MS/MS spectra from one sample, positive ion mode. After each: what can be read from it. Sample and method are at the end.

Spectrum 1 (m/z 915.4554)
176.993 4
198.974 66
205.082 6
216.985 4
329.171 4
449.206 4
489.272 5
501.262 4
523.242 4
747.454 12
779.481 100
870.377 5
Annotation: Not annotated. Elutes at 12.7 min.

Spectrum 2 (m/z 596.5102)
87.044 10 C4H7O2+
89.060 100
96.952 5
110.026 6
133.086 45
177.112 10
277.905 6
282.278 7 C18H36NO+
291.898 5
327.203 12
371.225 8
396.923 5
541.788 6
579.484 7 C32H67O8+ (loss of NH3)
Annotation: C32H70NO8+; most likely C32H66O8 as [M+NH4]+. No structure assigned. (p = 0.96). Elutes at 13.0 min.
Structure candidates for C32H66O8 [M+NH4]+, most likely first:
  0.52 CCCCCCCCCCCCCCCCCCOCCOCCOCCOCCOCCOCCOCCO
  0.48 none of these

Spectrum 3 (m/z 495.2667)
89.060 8
133.086 5
327.078 54 C18H16O4P+ (loss of C12H24)
369.125 100 C21H22O4P+ (loss of C9H18)
411.172 64 C24H28O4P+ (loss of C6H12)
453.219 36 C27H34O4P+ (loss of C3H6)
495.266 9 C30H40O4P+ (precursor)
Annotation: C30H40O4P+; most likely C30H39O4P as [M+H]+. No structure assigned. (p = 0.99). Elutes at 11.9 min.
Structure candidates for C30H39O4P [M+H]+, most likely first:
  0.25 bis[2,6-di(propan-2-yl)phenyl] phenyl phosphate, CC(C)c1cccc(C(C)C)c1OP(=O)(Oc1ccccc1)Oc1c(C(C)C)cccc1C(C)C
  0.13 bis[2,4-di(propan-2-yl)phenyl] phenyl phosphate, CC(C)c1ccc(OP(=O)(Oc2ccccc2)Oc2ccc(C(C)C)cc2C(C)C)c(C(C)C)c1
  0.03 CC(C)c1ccc(OP(=O)(Oc2ccccc2)Oc2ccc(C(C)C)c(C(C)C)c2)cc1C(C)C (in silico)
  0.59 none of these

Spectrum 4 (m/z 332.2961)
91.054 100 C7H7+
105.033 28 C7H5O+
136.076 6 C8H10NO+ (loss of C14H28)
240.269 29 C16H34N+ (loss of C6H4O)
332.294 10 C22H38NO+ (precursor)
Annotation: The ion is C22H38NO+. (p = 0.98). Elutes at 12.0 min.
Structure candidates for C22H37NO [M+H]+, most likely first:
  0.20 2-phenyl-N-tetradecylacetamide, CCCCCCCCCCCCCCNC(=O)Cc1ccccc1
  0.05 N-Benzylpentadecanamide, CCCCCCCCCCCCCCC(=O)NCc1ccccc1
  0.04 N-pentadecylbenzamide, CCCCCCCCCCCCCCCNC(=O)c1ccccc1
  0.71 none of these

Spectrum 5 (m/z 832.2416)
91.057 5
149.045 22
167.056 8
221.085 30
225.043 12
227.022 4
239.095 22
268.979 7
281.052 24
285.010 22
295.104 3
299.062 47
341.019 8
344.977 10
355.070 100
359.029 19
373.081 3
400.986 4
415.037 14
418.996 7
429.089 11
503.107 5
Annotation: No annotation. Elutes at 13.2 min.

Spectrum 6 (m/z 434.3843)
71.085 12 C5H11+
75.044 20 C3H7O2+
87.044 9 C4H7O2+
89.059 3
101.059 10 C5H9O2+
129.054 3
131.070 9 C6H11O3+
175.096 13 C8H15O4+
193.107 100 C8H17O5+
305.232 4 C16H33O5+ (loss of C8H19N)
Annotation: Ion formula probably C24H52NO5+. This ion alone may not settle the call. (p = 0.76). Elutes at 12.1 min.

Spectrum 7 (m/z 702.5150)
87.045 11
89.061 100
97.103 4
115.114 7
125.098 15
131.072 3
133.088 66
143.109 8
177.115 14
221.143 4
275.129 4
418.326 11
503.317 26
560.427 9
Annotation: Not annotated. Elutes at 13.0 min.

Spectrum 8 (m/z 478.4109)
71.086 12 C5H11+
75.044 15 C3H7O2+
87.044 5 C4H7O2+
89.060 17
101.060 9 C5H9O2+
129.055 4
131.070 8 C6H11O3+
149.081 4 C6H13O4+
175.097 44 C8H15O4+
219.123 6 C10H19O5+
237.133 100 C10H21O6+
349.258 14 C18H37O6+ (loss of C8H19N)
Annotation: C26H56NO6+; most likely C26H52O6 as [M+NH4]+. No structure assigned. (p = 0.80). Elutes at 11.9 min.

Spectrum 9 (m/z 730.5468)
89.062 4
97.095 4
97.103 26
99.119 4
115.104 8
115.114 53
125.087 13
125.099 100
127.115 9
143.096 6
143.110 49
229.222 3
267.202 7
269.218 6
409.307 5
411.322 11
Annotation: No confident match or formula. Elutes at 12.1 min.

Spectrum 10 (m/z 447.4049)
71.085 40 C5H11+
75.044 100 C3H7O2+
77.060 4
87.044 6 C4H7O2+
87.080 9 C5H11O+
93.055 6 C3H9O3+
115.076 3
115.112 24 C7H15O+
131.070 10 C6H11O3+
131.107 11 C7H15O2+
133.123 4
149.081 23 C6H13O4+
149.117 4
167.092 6 C6H15O5+
205.144 10 C10H21O4+
223.155 34 C10H23O5+
Annotation: C26H55O5+; most likely C26H54O5 as [M+H]+. No structure assigned. Class: Glycerolipids. (p = 0.98). Elutes at 12.9 min.

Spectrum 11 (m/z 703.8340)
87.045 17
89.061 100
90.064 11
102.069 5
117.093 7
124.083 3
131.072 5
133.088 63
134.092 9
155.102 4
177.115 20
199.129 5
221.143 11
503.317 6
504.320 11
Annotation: Unknown. Elutes at 11.6 min.

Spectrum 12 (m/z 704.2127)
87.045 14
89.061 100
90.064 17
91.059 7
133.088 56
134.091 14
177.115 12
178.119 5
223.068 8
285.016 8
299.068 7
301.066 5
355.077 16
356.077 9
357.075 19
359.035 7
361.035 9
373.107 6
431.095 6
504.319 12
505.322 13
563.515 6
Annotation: Unassigned. Elutes at 12.1 min.

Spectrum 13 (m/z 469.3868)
87.044 1
89.059 32
90.063 6
133.085 15
134.089 5
177.112 3
178.115 1
195.122 1 C8H19O5+
239.149 1
240.152 1
283.175 10
284.179 10
469.386 100 C26H54NaO5+ (precursor)
Annotation: C26H54NaO5+; most likely C26H54O5 as [M+Na]+. No structure assigned. Class: Glycerolipids. This ion alone may not settle the call. (p = 0.91). Elutes at 12.9 min.

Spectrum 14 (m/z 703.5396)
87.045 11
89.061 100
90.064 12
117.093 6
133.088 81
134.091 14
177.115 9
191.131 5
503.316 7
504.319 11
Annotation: No confident match or formula. Elutes at 11.4 min.

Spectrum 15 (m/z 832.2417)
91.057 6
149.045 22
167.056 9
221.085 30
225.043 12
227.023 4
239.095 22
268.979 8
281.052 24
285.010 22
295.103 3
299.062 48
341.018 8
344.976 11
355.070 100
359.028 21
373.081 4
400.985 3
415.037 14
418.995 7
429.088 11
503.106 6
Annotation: Unassigned. Elutes at 13.0 min.

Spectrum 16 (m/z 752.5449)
89.059 11
95.085 7 C7H11+
109.101 5 C8H13+
117.054 9 C5H9O3+
117.090 4 C6H13O2+
133.085 8
177.112 3
313.274 3
325.274 5 C20H37O3+
563.503 100 C36H67O4+ (loss of C3H12NO6P)
Annotation: Lipid: PG 33:1 (C39H75O10P, [M+NH4]+). Elutes at 11.9 min.

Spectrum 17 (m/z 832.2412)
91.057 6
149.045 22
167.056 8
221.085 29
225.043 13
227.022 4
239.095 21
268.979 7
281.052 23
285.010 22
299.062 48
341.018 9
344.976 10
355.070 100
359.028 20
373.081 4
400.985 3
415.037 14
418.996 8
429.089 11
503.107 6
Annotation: No annotation. Elutes at 13.1 min.

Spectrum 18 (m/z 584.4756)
87.044 5 C4H7O2+
89.060 100 C4H9O2+
133.086 62
177.112 14 C8H17O4+
221.139 3
283.176 5 C12H27O7+
327.202 4 C14H31O8+
371.228 46 C16H35O9+
Annotation: C30H66NO9+; most likely C30H62O9 as [M+NH4]+. No structure assigned. Class: Organooxygen compounds. (p = 0.96). Elutes at 12.7 min.
Structure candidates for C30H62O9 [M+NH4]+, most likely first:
  0.56 CCCCCCCCCCCCCCOCCOCCOCCOCCOCCOCCOCCOCCO
  0.44 none of these

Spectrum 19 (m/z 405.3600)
69.070 3
71.086 34 C5H11+
75.044 11 C3H7O2+
87.044 7 C4H7O2+
89.060 100
101.060 14 C5H9O2+
107.070 19 C4H11O3+
119.070 10 C5H11O3+
145.086 12 C7H13O3+
163.097 4 C7H15O4+
181.107 46 C7H17O5+
Annotation: C23H49O5+; most likely C23H48O5 as [M+H]+. No structure assigned. Class: Glycerolipids. (p = 0.99). Elutes at 11.6 min.
Structure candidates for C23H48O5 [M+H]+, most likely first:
  0.09 CCCCCCCCCCCCCCCCOCC(O)COCCOCCO (in silico)
  0.03 3-(3-hexadecoxy-2-methoxypropoxy)propane-1,2-diol, CCCCCCCCCCCCCCCCOCC(COCC(O)CO)OC
  0.03 1-octoxy-3-[2-(2-octoxyethoxy)ethoxy]propan-2-ol, CCCCCCCCOCCOCCOCC(O)COCCCCCCCC
  0.85 none of these

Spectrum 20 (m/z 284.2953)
57.070 34 C4H9+
60.044 100 C2H6NO+
60.081 7 C3H10N+
71.085 9 C5H11+
85.101 3
89.059 4
130.066 5
164.930 3
232.801 3
284.296 76 C18H38NO+ (precursor)
Annotation: The ion is C18H38NO+. May be an in-source fragment. (p = 1.00). Elutes at 12.1 min.

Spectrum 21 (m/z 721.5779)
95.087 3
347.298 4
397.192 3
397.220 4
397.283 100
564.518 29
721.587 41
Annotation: Unknown. Elutes at 12.9 min.

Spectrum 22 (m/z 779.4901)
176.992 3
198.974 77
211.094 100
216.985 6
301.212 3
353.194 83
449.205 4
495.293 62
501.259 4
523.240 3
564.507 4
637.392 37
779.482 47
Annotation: Not annotated. Elutes at 12.0 min.

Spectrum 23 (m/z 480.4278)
69.070 4
71.085 16 C5H11+
73.065 4
83.085 4 C6H11+
85.101 10 C6H13+
87.044 4
89.059 100
97.101 5 C7H13+
133.086 47
151.096 4 C6H15O4+
177.112 7
195.123 4
239.149 26 C10H23O6+
463.401 11 C26H55O6+ (loss of NH3)
Annotation: C26H58NO6+; most likely C26H54O6 as [M+NH4]+. No structure assigned. Class: Organooxygen compounds. (p = 0.98). Elutes at 12.2 min.
Structure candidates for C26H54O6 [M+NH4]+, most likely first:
  0.48 2-[2-[2-[2-(2-hexadecoxyethoxy)ethoxy]ethoxy]ethoxy]ethanol, CCCCCCCCCCCCCCCCOCCOCCOCCOCCOCCO
  0.52 none of these

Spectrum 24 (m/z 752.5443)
95.085 8 C7H11+
109.101 4 C8H13+
183.099 6
313.274 3
325.199 12
325.274 5 C20H37O3+
326.202 7
467.298 6
468.302 8
563.503 100 C36H67O4+ (loss of C3H12NO6P)
610.400 3
Annotation: phosphatidylglycerol (or its isomer BMP); PG 33:1; C39H75O10P; [M+NH4]+. Sum composition; the individual chains are not resolved. Elutes at 13.3 min.

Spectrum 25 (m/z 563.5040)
79.054 7 C6H7+
81.070 63 C6H9+
83.085 41 C6H11+
85.101 15 C6H13+
93.070 12 C7H9+
95.085 79 C7H11+
97.101 28 C7H13+
107.085 9 C8H11+
109.101 38 C8H13+
111.117 7 C8H15+
121.101 20 C9H13+
123.116 17 C9H15+
135.116 20 C10H15+
137.132 10 C10H17+
149.132 12 C11H17+
151.148 7 C11H19+
163.148 5 C12H19+
195.123 3
233.226 10 C17H29+
239.237 8 C16H31O+
251.237 15 C17H31O+
563.503 100 C36H67O4+ (precursor)
Annotation: The ion is C36H67O4+. Class: Glycerolipids. (p = 0.99). Elutes at 13.5 min.

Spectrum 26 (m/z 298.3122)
57.070 19 C4H9+
71.085 6 C5H11+
74.060 88 C3H8NO+
74.096 3
85.101 3
256.300 4 C17H38N+ (loss of C2H2O)
298.311 100 C19H40NO+ (precursor)
Annotation: C19H40NO+; most likely C19H39NO as [M+H]+. No structure assigned. (p = 0.97). Elutes at 12.2 min.
Structure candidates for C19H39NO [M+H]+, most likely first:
  0.18 N-hexadecyl-N-methylacetamide, CCCCCCCCCCCCCCCCN(C)C(C)=O
  0.82 none of these

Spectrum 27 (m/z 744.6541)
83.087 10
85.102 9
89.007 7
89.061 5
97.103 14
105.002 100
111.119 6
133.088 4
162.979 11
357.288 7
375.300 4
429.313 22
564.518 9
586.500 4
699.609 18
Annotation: No confident match or formula. Elutes at 13.0 min.

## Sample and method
Species: Escherichia coli
MS platform: Orbitrap ID-X
Study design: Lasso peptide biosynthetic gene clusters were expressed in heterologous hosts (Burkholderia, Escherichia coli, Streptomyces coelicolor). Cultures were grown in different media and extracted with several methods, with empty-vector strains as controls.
Method: Orbitrap ID-X LC-MS/MS
Extract: XAD resin
Medium: M20
Title: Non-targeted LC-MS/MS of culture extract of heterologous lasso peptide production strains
